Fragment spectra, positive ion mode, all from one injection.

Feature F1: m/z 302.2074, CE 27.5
over 50%: [86.0971 [C5H12N+] 143.1181 [C7H15N2O+]]
15 to 50%: [171.1129 [C8H15N2O2+]]
4 to 15%: [69.0707 [C5H9+] 75.0561 [C2H7N2O+] 132.1021 [C6H14NO2+]]
up to 4%: [67.0550 189.1234]
Interpretation: Likely formula C14H27N3O4 ([M+H]+, ion C14H28N3O4+). (p = 0.99).
Chance of each structure for C14H27N3O4 [M+H]+: Gly-Ile-Ile, CCC(C)C(NC(=O)C(NC(=O)CN)C(C)CC)C(=O)O 17% | Gly-Leu-Ile, CCC(C)C(NC(=O)C(CC(C)C)NC(=O)CN)C(=O)O 5% | Gly-Ile-Leu, CCC(C)C(NC(=O)CN)C(=O)NC(CC(C)C)C(=O)O 4% | not listed 74%

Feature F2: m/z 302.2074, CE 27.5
over 50%: [86.0971 [C5H12N+] 143.1181 [C7H15N2O+]]
15 to 50%: [171.1129 [C8H15N2O2+]]
4 to 15%: [69.0707 [C5H9+] 75.0561 [C2H7N2O+] 132.1021 [C6H14NO2+]]
up to 4%: [67.0550 189.1234]
Interpretation: Likely formula C14H27N3O4 ([M+H]+, ion C14H28N3O4+). (p = 0.99).
Chance of each structure for C14H27N3O4 [M+H]+: Gly-Ile-Ile, CCC(C)C(NC(=O)C(NC(=O)CN)C(C)CC)C(=O)O 17% | Gly-Leu-Ile, CCC(C)C(NC(=O)C(CC(C)C)NC(=O)CN)C(=O)O 5% | Gly-Ile-Leu, CCC(C)C(NC(=O)CN)C(=O)NC(CC(C)C)C(=O)O 4% | not listed 74%

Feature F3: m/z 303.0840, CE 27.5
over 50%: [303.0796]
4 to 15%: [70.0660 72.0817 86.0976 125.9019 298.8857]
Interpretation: Not annotated.

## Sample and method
Study organism: Canna indica
Instrument: Q Exactive
Study: Reference metabolome of Canna indica, several tissues, redundant spectra removed
